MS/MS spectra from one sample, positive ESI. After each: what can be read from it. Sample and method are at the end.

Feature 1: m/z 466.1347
peak(127.037, 0.04)
peak(201.165, 0.03)
peak(215.057, 0.04)
peak(219.172, 0.05)
peak(243.053, 0.17) <C13H9NO4+•>
peak(271.047, 0.22) <C14H9NO5+•>
peak(289.058, 0.35) <C14H11NO6+•>
peak(290.060, 0.05)
peak(301.068, 0.04)
peak(304.081, 1.00) <C15H14NO6+>
peak(305.086, 0.21)
peak(466.134, 0.97) <precursor>
What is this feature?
Ion C21H24NO11+, likely [M+H]+ of C21H23NO11; structure open. Likely class: Quinolines and derivatives. Elutes at 189 s.

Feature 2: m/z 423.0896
peak(145.051, 0.01)
peak(157.127, 0.01)
peak(175.036, 0.03) <C8H8NaO3+>
peak(176.070, 0.02)
peak(185.043, 0.01) <C8H9O5+>
peak(188.070, 0.02)
peak(203.029, 0.01)
peak(227.052, 0.02) <C8H12NaO6+>
peak(242.117, 0.04)
peak(243.116, 0.01)
peak(260.129, 0.01)
peak(271.043, 0.03) <C11H11O8+>
peak(272.046, 0.01)
peak(337.090, 0.03)
peak(379.100, 0.16) <C16H20NaO9+>
peak(380.102, 0.03)
peak(381.102, 0.01)
peak(423.089, 1.00) <precursor>
What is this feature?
Ion C17H20NaO11+, likely [M+Na]+ of C17H20O11; structure open. Elutes at 145 s.

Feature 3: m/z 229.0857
peak(131.049, 0.04) <C9H7O+>
peak(147.044, 0.03) <C9H7O2+>
peak(155.085, 0.02) <C12H11+>
peak(159.044, 0.06) <C10H7O2+>
peak(173.060, 0.02) <C11H9O2+>
peak(175.039, 0.20) <C10H7O3+>
peak(176.042, 0.03)
peak(185.060, 0.02) <C12H9O2+>
peak(186.067, 0.02)
peak(187.038, 0.09) <C11H7O3+>
peak(187.075, 0.02) <C12H11O2+>
peak(189.052, 0.01)
peak(201.054, 0.03) <C12H9O3+>
peak(201.090, 0.01) <C13H13O2+>
peak(211.075, 0.02) <C14H11O2+>
peak(213.053, 0.04) <C13H9O3+>
peak(214.060, 0.05)
peak(229.085, 1.00) <precursor>
Best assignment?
Ion C14H13O3+, likely [M+H]+ of C14H12O3; structure open. Elutes at 120 s.
Chance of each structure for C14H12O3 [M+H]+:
  Seselin, CC1(C)C=Cc2c(ccc3ccc(=O)oc23)O1 0.19
  Xanthyletin, CC1(C)C=Cc2cc3ccc(=O)oc3cc2O1 0.11
  something else 0.70

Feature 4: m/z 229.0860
peak(97.028, 0.01) <C5H5O2+>
peak(127.039, 0.01) <C6H7O3+>
peak(131.049, 0.02) <C9H7O+>
peak(147.044, 0.01) <C9H7O2+>
peak(155.085, 0.01) <C12H11+>
peak(158.072, 0.01)
peak(159.044, 0.02) <C10H7O2+>
peak(169.064, 0.01) <C12H9O+>
peak(173.059, 0.01) <C11H9O2+>
peak(175.039, 0.11) <C10H7O3+>
peak(176.042, 0.01)
peak(187.039, 0.06) <C11H7O3+>
peak(187.075, 0.01) <C12H11O2+>
peak(201.055, 0.02) <C12H9O3+>
peak(211.076, 0.01)
peak(213.054, 0.03) <C13H9O3+>
peak(214.062, 0.03) <C13H10O3+•>
peak(229.086, 1.00) <precursor>
Identity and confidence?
Ion C14H13O3+, likely [M+H]+ of C14H12O3; structure open. Likely class: Coumarins and derivatives. Elutes at 117 s.
Chance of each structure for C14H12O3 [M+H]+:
  Seselin, CC1(C)C=Cc2c(ccc3ccc(=O)oc23)O1 0.10
  Xanthyletin, CC1(C)C=Cc2cc3ccc(=O)oc3cc2O1 0.10
  something else 0.80

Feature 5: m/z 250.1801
peak(81.069, 0.02) <C6H9+>
peak(85.027, 0.02) <C4H5O2+>
peak(93.069, 0.04) <C7H9+>
peak(107.086, 0.05) <C8H11+>
peak(114.055, 0.03) <C5H8NO2+>
peak(116.072, 0.05)
peak(120.080, 0.01) <C8H10N+>
peak(127.040, 0.03)
peak(135.117, 0.07) <C10H15+>
peak(136.112, 0.29) <C9H14N+>
peak(137.118, 0.03)
peak(166.086, 0.24) <C9H12NO2+>
peak(167.089, 0.02)
peak(168.101, 0.04) <C9H14NO2+>
peak(181.109, 0.17) <C10H15NO2+•>
peak(182.117, 0.24) <C10H16NO2+>
peak(183.118, 0.02)
peak(250.180, 1.00) <precursor>
Identity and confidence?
Ion C15H24NO2+, likely [M+H]+ of C15H23NO2; structure open. Likely class: Carboxylic acids and derivatives. Elutes at 148 s.

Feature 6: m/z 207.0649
peak(91.055, 0.16) <C7H7+>
peak(105.034, 0.04) <C7H5O+>
peak(119.049, 0.34) <C8H7O+>
peak(120.052, 0.03)
peak(121.026, 0.03)
peak(146.034, 0.03)
peak(147.043, 0.43) <C9H7O2+>
peak(148.046, 0.05)
peak(149.023, 0.07) <C8H5O3+>
peak(157.040, 0.07)
peak(163.035, 0.03)
peak(164.047, 0.06)
peak(175.039, 0.82) <C10H7O3+>
peak(176.046, 0.06)
peak(179.072, 0.06)
peak(180.075, 0.03)
peak(192.050, 0.03)
peak(207.066, 1.00) <precursor>
Best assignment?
Composition C11H11O4+; not identified further. Likely class: Cinnamic acids and derivatives. Elutes at 161 s.

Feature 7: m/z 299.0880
peak(114.091, 0.06) <C6H12NO+>
peak(132.101, 1.00) <C6H14NO2+>
peak(133.103, 0.08)
peak(175.036, 0.05)
peak(194.009, 0.20) <C9H8NS2+>
peak(299.087, 0.19) <precursor>
Identity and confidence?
Ion C13H19N2O2S2+, likely [M+H]+ of C13H18N2O2S2; structure open. Likely class: Benzothiazoles. Elutes at 136 s.
Chance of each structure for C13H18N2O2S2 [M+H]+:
  OCCN(CCO)CCSc1nc2ccccc2s1 (in silico) 0.21
  something else 0.79

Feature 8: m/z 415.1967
peak(85.028, 0.16) <C4H5O2+>
peak(93.070, 0.22) <C7H9+>
peak(105.031, 0.25)
peak(119.085, 0.49) <C9H11+>
peak(120.090, 0.09)
peak(121.101, 0.82) <C9H13+>
peak(127.038, 0.20) <C6H7O3+>
peak(139.110, 0.10)
peak(145.049, 0.15) <C6H9O4+>
peak(149.096, 1.00) <C10H13O+>
peak(150.100, 0.17)
peak(153.129, 0.13)
peak(167.108, 0.29)
peak(168.110, 0.09)
peak(283.156, 0.13)
peak(293.137, 0.17) <C16H21O5+>
peak(311.149, 0.58) <C16H23O6+>
peak(397.170, 0.10)
Identity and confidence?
Composition C20H31O9+; not identified further. Elutes at 186 s.

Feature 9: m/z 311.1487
peak(79.053, 0.04)
peak(81.033, 0.04)
peak(85.028, 0.03)
peak(93.070, 0.11) <C7H9+>
peak(97.027, 0.04) <C5H5O2+>
peak(121.100, 0.13) <C9H13+>
peak(122.104, 0.04)
peak(127.039, 0.05) <C6H7O3+>
peak(149.095, 1.00) <C10H13O+>
peak(150.098, 0.09)
peak(167.106, 0.18) <C10H15O2+>
peak(189.056, 0.04)
peak(293.140, 0.19)
peak(294.140, 0.04)
peak(311.151, 0.24) <precursor>
Which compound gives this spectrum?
Composition C16H23O6+; not identified further. Elutes at 187 s.
Chance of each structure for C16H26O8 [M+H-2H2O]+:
  CC(C)(O)C1CC=C(C(=O)OCC(O)C(O)C(O)C(O)C=O)CC1 0.09
  Eucalmaidin a, CC(C)(O)C1CC=C(C(=O)OCC2OC(O)C(O)C(O)C2O)CC1 0.05
  something else 0.86

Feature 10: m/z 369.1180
peak(119.048, 0.08) <C8H7O+>
peak(147.044, 0.16) <C9H7O2+>
peak(175.038, 0.39) <C10H7O3+>
peak(176.041, 0.05)
peak(207.065, 1.00) <C11H11O4+>
peak(208.071, 0.08)
peak(225.074, 0.05) <C11H13O5+>
peak(351.107, 0.18) <C17H19O8+>
peak(369.118, 0.14) <precursor>
Annotation?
Composition C17H21O9+; not identified further. Likely class: Cinnamic acids and derivatives. Elutes at 163 s.

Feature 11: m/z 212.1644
peak(95.084, 0.02) <C7H11+>
peak(100.074, 0.07) <C5H10NO+>
peak(105.070, 0.02) <C8H9+>
peak(110.068, 0.02)
peak(120.092, 0.02)
peak(125.133, 0.01) <C9H17+>
peak(126.131, 0.01)
peak(127.049, 0.01)
peak(135.116, 0.20) <C10H15+>
peak(136.116, 0.03)
peak(144.088, 0.02)
peak(153.128, 0.02)
peak(156.064, 0.02)
peak(157.100, 0.01)
peak(165.089, 0.04)
peak(167.066, 0.01)
peak(171.118, 0.02)
peak(212.165, 1.00) <precursor>
What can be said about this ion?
Composition C12H22NO2+; not identified further. Elutes at 227 s.

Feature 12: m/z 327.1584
peak(95.086, 0.04)
peak(155.085, 0.04) <C12H11+>
peak(183.077, 0.06)
peak(197.155, 0.04)
peak(203.034, 0.07) <C11H7O4+>
peak(211.076, 0.04)
peak(213.053, 0.06) <C13H9O3+>
peak(217.046, 0.05)
peak(227.069, 0.05) <C14H11O3+>
peak(239.069, 0.28) <C15H11O3+>
peak(241.049, 0.10) <C14H9O4+>
peak(253.085, 0.06) <C16H13O3+>
peak(259.096, 0.08) <C15H15O4+>
peak(271.096, 0.24) <C16H15O4+>
peak(272.103, 0.04) <C16H16O4+•>
peak(285.111, 0.21) <C17H17O4+>
peak(297.112, 0.25) <C18H17O4+>
peak(327.159, 1.00) <precursor>
Annotation?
Ion C20H23O4+, likely [M+H]+ of C20H22O4; structure open. Elutes at 180 s.
Chance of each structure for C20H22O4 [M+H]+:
  Dentatin, C=CC(C)(C)c1c2c(c(OC)c3ccc(=O)oc13)C=CC(C)(C)O2 0.29
  C=CC(C)(C)c1c(OC)c2c(c3ccc(=O)oc13)OC(C)(C)C=C2 0.17
  something else 0.54

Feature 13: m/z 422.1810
peak(134.060, 0.04) <C8H8NO+>
peak(141.092, 0.04)
peak(160.075, 0.03)
peak(188.071, 0.39) <C11H10NO2+>
peak(189.073, 0.07)
peak(200.070, 0.08) <C12H10NO2+>
peak(212.071, 0.03)
peak(224.108, 0.05)
peak(242.117, 1.00) <C15H16NO2+>
peak(243.118, 0.16)
peak(260.128, 0.39) <C15H18NO3+>
peak(261.132, 0.08)
peak(422.181, 0.89) <precursor>
Annotation?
Ion C21H28NO8+, likely [M+H]+ of C21H27NO8; structure open. Likely class: Quinolines and derivatives. Elutes at 148 s.

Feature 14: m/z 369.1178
peak(81.032, 0.03)
peak(119.049, 0.09) <C8H7O+>
peak(147.043, 0.14) <C9H7O2+>
peak(175.039, 0.39) <C10H7O3+>
peak(207.065, 1.00) <C11H11O4+>
peak(208.069, 0.09)
peak(351.109, 0.18)
peak(369.118, 0.13) <precursor>
Best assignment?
Composition C17H21O9+; not identified further. Likely class: Cinnamic acids and derivatives. Elutes at 160 s.

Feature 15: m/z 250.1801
peak(93.069, 0.03) <C7H9+>
peak(107.086, 0.03) <C8H11+>
peak(116.070, 0.03) <C5H10NO2+>
peak(120.082, 0.03)
peak(134.096, 0.02) <C9H12N+>
peak(135.117, 0.03) <C10H15+>
peak(136.112, 0.38) <C9H14N+>
peak(137.115, 0.03)
peak(166.086, 0.26) <C9H12NO2+>
peak(167.089, 0.03)
peak(168.101, 0.03) <C9H14NO2+>
peak(178.086, 0.03) <C10H12NO2+>
peak(179.090, 0.03)
peak(181.109, 0.18) <C10H15NO2+•>
peak(182.117, 0.22) <C10H16NO2+>
peak(194.115, 0.02)
peak(248.164, 0.04)
peak(250.180, 1.00) <precursor>
Identity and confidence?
Ion C15H24NO2+, likely [M+H]+ of C15H23NO2; structure open. Likely class: Carboxylic acids and derivatives. Elutes at 165 s.

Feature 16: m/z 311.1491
peak(79.053, 0.04) <C6H7+>
peak(81.033, 0.10) <C5H5O+>
peak(85.029, 0.06) <C4H5O2+>
peak(93.069, 0.31) <C7H9+>
peak(97.029, 0.12)
peak(107.085, 0.08) <C8H11+>
peak(119.085, 0.07) <C9H11+>
peak(121.101, 0.70) <C9H13+>
peak(122.104, 0.06)
peak(127.041, 0.06)
peak(131.087, 0.09)
peak(145.048, 0.05)
peak(149.096, 1.00) <C10H13O+>
peak(150.099, 0.14)
peak(167.107, 0.14)
peak(251.130, 0.03)
peak(293.139, 0.22)
peak(311.148, 0.18) <precursor>
What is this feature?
Composition C16H23O6+; not identified further. Elutes at 186 s.

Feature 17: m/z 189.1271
peak(93.070, 0.03) <C7H9+>
peak(105.070, 0.06) <C8H9+>
peak(121.100, 0.09) <C9H13+>
peak(128.067, 0.05)
peak(129.070, 0.08) <C10H9+>
peak(130.073, 0.03)
peak(131.086, 0.03) <C10H11+>
peak(145.100, 0.11) <C11H13+>
peak(147.082, 0.04)
peak(147.116, 0.23) <C11H15+>
peak(156.094, 0.08)
peak(159.084, 0.03)
peak(159.115, 0.04)
peak(161.096, 0.04) <C11H13O+>
peak(171.117, 0.14)
peak(174.104, 0.05) <C12H14O+•>
peak(175.062, 0.03)
peak(189.127, 1.00) <precursor>
What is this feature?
Composition C13H17O+; not identified further. Elutes at 128 s.
Chance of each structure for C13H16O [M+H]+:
  8-methyl-9-methylidenetricyclo[3.3.3.01,5]undec-7-en-2-one, C=C1CCC23CC=C(C)C12C(=O)CC3 0.15
  CC1=CC2C=CCC2C2(C)CC(=O)C12 0.09
  3,6-dimethyltetracyclo[6.3.0.01,3.02,6]undec-9-en-4-one, CC12CC(=O)C3(C)C1C31CC=CC1C2 0.09
  8,9-dimethylidenetricyclo[3.3.3.01,5]undecan-2-one, C=C1CCC23CCC(=C)C12C(=O)CC3 0.08
  something else 0.59

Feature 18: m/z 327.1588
peak(183.080, 0.05) <C13H11O+>
peak(185.059, 0.05) <C12H9O2+>
peak(203.031, 0.06)
peak(211.074, 0.04) <C14H11O2+>
peak(213.051, 0.05)
peak(227.069, 0.05) <C14H11O3+>
peak(239.069, 0.25) <C15H11O3+>
peak(240.072, 0.05)
peak(241.049, 0.10) <C14H9O4+>
peak(253.085, 0.05) <C16H13O3+>
peak(255.063, 0.09) <C15H11O4+>
peak(259.094, 0.09)
peak(271.097, 0.24) <C16H15O4+>
peak(272.101, 0.04)
peak(285.111, 0.19) <C17H17O4+>
peak(286.115, 0.04)
peak(297.111, 0.11) <C18H17O4+>
peak(327.159, 1.00) <precursor>
Identity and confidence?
Ion C20H23O4+, likely [M+H]+ of C20H22O4; structure open. Elutes at 176 s.
Chance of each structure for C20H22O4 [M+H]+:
  Dentatin, C=CC(C)(C)c1c2c(c(OC)c3ccc(=O)oc13)C=CC(C)(C)O2 0.29
  C=CC(C)(C)c1c(OC)c2c(c3ccc(=O)oc13)OC(C)(C)C=C2 0.17
  something else 0.54

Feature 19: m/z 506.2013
peak(119.048, 0.05) <C8H7O+>
peak(121.064, 0.09) <C8H9O+>
peak(138.091, 0.07) <C8H12NO+>
peak(147.043, 0.08) <C9H7O2+>
peak(175.038, 0.24) <C10H7O3+>
peak(207.065, 1.00) <C11H11O4+>
peak(208.066, 0.14)
peak(259.094, 0.06) <C15H15O4+>
peak(281.076, 0.04)
peak(351.107, 0.06) <C17H19O8+>
peak(369.120, 0.16) <C20H19NO6+•>
peak(506.201, 0.09) <precursor>
Which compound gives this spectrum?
Ion C25H32NO10+, likely [M+H]+ of C25H31NO10; structure open. Elutes at 132 s.
Chance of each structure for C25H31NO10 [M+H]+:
  COc1cc(C=CC(=O)OCC2OC(Oc3ccc(CCN)cc3)C(O)C(O)C2O)cc(OC)c1O (in silico) 0.19
  something else 0.81

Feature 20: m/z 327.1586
peak(155.084, 0.05) <C12H11+>
peak(211.072, 0.03)
peak(213.054, 0.03) <C13H9O3+>
peak(217.049, 0.03) <C12H9O4+>
peak(227.073, 0.03)
peak(239.069, 0.17) <C15H11O3+>
peak(240.077, 0.03) <C15H12O3+•>
peak(241.050, 0.13) <C14H9O4+>
peak(253.084, 0.07) <C16H13O3+>
peak(255.065, 0.05) <C15H11O4+>
peak(259.095, 0.03) <C15H15O4+>
peak(271.096, 0.19) <C16H15O4+>
peak(272.097, 0.04)
peak(282.168, 0.03)
peak(285.112, 0.19) <C17H17O4+>
peak(297.113, 0.14)
peak(298.118, 0.03)
peak(327.159, 1.00) <precursor>
Annotation?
Composition C20H23O4+; not identified further. Elutes at 123 s.

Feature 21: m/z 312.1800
peak(81.069, 0.07) <C6H9+>
peak(95.086, 0.08) <C7H11+>
peak(109.100, 0.02)
peak(128.035, 0.02)
peak(137.133, 0.34) <C10H17+>
peak(138.134, 0.03)
peak(140.034, 0.06) <C6H6NO3+>
peak(151.039, 0.02) <C8H7O3+>
peak(158.045, 0.05) <C6H8NO4+>
peak(176.054, 0.10) <C6H10NO5+>
peak(188.055, 0.03) <C7H10NO5+>
peak(224.164, 0.03) <C13H22NO2+>
peak(250.177, 0.02)
peak(252.159, 0.02) <C14H22NO3+>
peak(256.058, 0.02)
peak(266.177, 0.02)
peak(294.171, 0.02)
peak(312.180, 1.00) <precursor>
What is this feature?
Ion C16H26NO5+, likely [M+H]+ of C16H25NO5; structure open. Elutes at 180 s.

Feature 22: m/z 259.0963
peak(171.082, 0.02)
peak(173.059, 0.01) <C11H9O2+>
peak(189.054, 0.06) <C11H9O3+>
peak(190.057, 0.01)
peak(201.054, 0.07) <C12H9O3+>
peak(202.026, 0.03)
peak(203.032, 0.03) <C11H7O4+>
peak(205.049, 0.06) <C11H9O4+>
peak(213.053, 0.02) <C13H9O3+>
peak(217.049, 0.06) <C12H9O4+>
peak(217.088, 0.02)
peak(227.069, 0.10) <C14H11O3+>
peak(229.049, 0.32) <C13H9O4+>
peak(230.054, 0.04)
peak(231.101, 0.02) <C14H15O3+>
peak(243.065, 0.04) <C14H11O4+>
peak(244.073, 0.06) <C14H12O4+•>
peak(259.096, 1.00) <precursor>
Best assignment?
Composition C15H15O4+; not identified further. Likely class: Coumarins and derivatives. Elutes at 153 s.

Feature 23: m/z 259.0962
peak(130.064, 0.04)
peak(188.070, 0.15)
peak(189.053, 0.05) <C11H9O3+>
peak(199.071, 0.02)
peak(201.054, 0.05) <C12H9O3+>
peak(205.048, 0.05) <C11H9O4+>
peak(210.091, 0.03)
peak(212.072, 0.04)
peak(213.053, 0.03) <C13H9O3+>
peak(217.050, 0.06) <C12H9O4+>
peak(227.070, 0.09) <C14H11O3+>
peak(229.049, 0.26) <C13H9O4+>
peak(229.082, 0.02)
peak(230.050, 0.03)
peak(242.117, 0.26)
peak(243.064, 0.02) <C14H11O4+>
peak(244.071, 0.04) <C14H12O4+•>
peak(259.096, 1.00) <precursor>
Identity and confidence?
Ion C15H15O4+, likely [M+H]+ of C15H14O4; structure open. Elutes at 120 s.

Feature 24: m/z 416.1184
peak(81.034, 0.10) <C5H5O+>
peak(85.028, 0.18) <C4H5O2+>
peak(87.007, 0.07) <C3H3O3+>
peak(109.028, 0.14) <C6H5O2+>
peak(121.102, 0.07)
peak(127.039, 0.32) <C6H7O3+>
peak(136.039, 0.79) <C7H6NO2+>
peak(137.042, 0.09)
peak(145.048, 0.20)
peak(149.096, 0.07) <C10H13O+>
peak(153.127, 0.11) <C10H17O+>
peak(167.106, 0.08) <C10H15O2+>
peak(168.066, 1.00) <C8H10NO3+>
peak(169.069, 0.09)
peak(185.128, 0.08)
peak(231.049, 0.08) <C9H11O7+>
peak(330.119, 0.07)
peak(416.119, 0.92) <precursor>
Best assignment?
Ion C17H22NO11+, likely [M+H]+ of C17H21NO11; structure open. Elutes at 155 s.

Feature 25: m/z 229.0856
peak(128.061, 0.01)
peak(131.049, 0.03) <C9H7O+>
peak(147.043, 0.03) <C9H7O2+>
peak(159.044, 0.04) <C10H7O2+>
peak(171.044, 0.02) <C11H7O2+>
peak(173.060, 0.02)
peak(175.039, 0.18) <C10H7O3+>
peak(176.043, 0.03)
peak(185.059, 0.02) <C12H9O2+>
peak(186.066, 0.01)
peak(187.038, 0.07) <C11H7O3+>
peak(187.074, 0.01) <C12H11O2+>
peak(201.054, 0.03) <C12H9O3+>
peak(201.091, 0.01) <C13H13O2+>
peak(211.074, 0.03) <C14H11O2+>
peak(213.054, 0.05) <C13H9O3+>
peak(214.060, 0.05)
peak(229.086, 1.00) <precursor>
Best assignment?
Composition C14H13O3+; not identified further. Elutes at 221 s.

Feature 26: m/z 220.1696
peak(117.056, 0.01)
peak(118.065, 0.03) <C8H8N+>
peak(131.082, 0.01)
peak(132.081, 0.01) <C9H10N+>
peak(146.097, 0.04) <C10H12N+>
peak(159.113, 0.01)
peak(162.091, 0.03) <C10H12NO+>
peak(175.147, 0.01) <C13H19+>
peak(176.106, 0.04) <C11H14NO+>
peak(176.143, 0.17) <C12H18N+>
peak(177.109, 0.02)
peak(177.146, 0.03)
peak(189.089, 0.01)
peak(190.124, 0.02)
peak(191.127, 0.01)
peak(201.086, 0.01)
peak(201.168, 0.01)
peak(220.170, 1.00) <precursor>
Which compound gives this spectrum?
Ion C14H22NO+, likely [M+H]+ of C14H21NO; structure open. Elutes at 147 s.
Chance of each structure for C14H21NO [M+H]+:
  4-(4-butylphenyl)morpholine, CCCCc1ccc(N2CCOCC2)cc1 0.14
  4-[4-(2-methylpropyl)phenyl]morpholine, CC(C)Cc1ccc(N2CCOCC2)cc1 0.05
  4-[3-(2-methylpropyl)phenyl]morpholine, CC(C)Cc1cccc(N2CCOCC2)c1 0.04
  something else 0.77

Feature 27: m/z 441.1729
peak(245.063, 0.06) <C8H14NaO7+>
peak(289.052, 0.62) <C9H14NaO9+>
peak(290.058, 0.08)
peak(397.184, 0.04) <C18H30NaO8+>
peak(423.157, 0.03)
peak(439.154, 0.05)
peak(441.173, 1.00) <precursor>
Best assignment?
Ion C19H30NaO10+, likely [M+Na]+ of C19H30O10; structure open. Elutes at 159 s.

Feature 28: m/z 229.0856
peak(131.048, 0.02) <C9H7O+>
peak(145.064, 0.01) <C10H9O+>
peak(147.044, 0.02) <C9H7O2+>
peak(155.085, 0.01) <C12H11+>
peak(159.044, 0.03) <C10H7O2+>
peak(173.095, 0.01) <C12H13O+>
peak(175.039, 0.10) <C10H7O3+>
peak(176.042, 0.02)
peak(185.058, 0.01)
peak(187.039, 0.06) <C11H7O3+>
peak(187.075, 0.02) <C12H11O2+>
peak(199.037, 0.01)
peak(201.053, 0.02) <C12H9O3+>
peak(201.088, 0.01)
peak(211.072, 0.01)
peak(213.056, 0.03)
peak(214.063, 0.02) <C13H10O3+•>
peak(229.086, 1.00) <precursor>
Best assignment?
Ion C14H13O3+, likely [M+H]+ of C14H12O3; structure open. Likely class: Coumarins and derivatives. Elutes at 152 s.
Chance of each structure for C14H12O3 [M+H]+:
  Seselin, CC1(C)C=Cc2c(ccc3ccc(=O)oc23)O1 0.19
  Xanthyletin, CC1(C)C=Cc2cc3ccc(=O)oc3cc2O1 0.11
  something else 0.70

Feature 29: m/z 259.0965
peak(189.055, 0.03)
peak(201.053, 0.05) <C12H9O3+>
peak(202.027, 0.02)
peak(205.049, 0.06) <C11H9O4+>
peak(213.052, 0.02)
peak(217.050, 0.04) <C12H9O4+>
peak(217.084, 0.02) <C13H13O3+>
peak(226.061, 0.01)
peak(227.069, 0.06) <C14H11O3+>
peak(228.076, 0.02)
peak(229.049, 0.23) <C13H9O4+>
peak(230.053, 0.04)
peak(231.063, 0.02)
peak(242.118, 0.05)
peak(243.066, 0.02)
peak(243.100, 0.01)
peak(244.074, 0.03)
peak(259.097, 1.00) <precursor>
Best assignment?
Composition C15H15O4+; not identified further. Likely class: Coumarins and derivatives. May be an in-source fragment. Elutes at 122 s.

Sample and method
Sample origin: Citrus sinensis
MS platform: maXis 4G
Preparation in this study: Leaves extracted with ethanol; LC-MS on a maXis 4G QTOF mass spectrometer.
Extract: ethanol
Method: maXis 4G LC-MS
Material: leaf
Dataset: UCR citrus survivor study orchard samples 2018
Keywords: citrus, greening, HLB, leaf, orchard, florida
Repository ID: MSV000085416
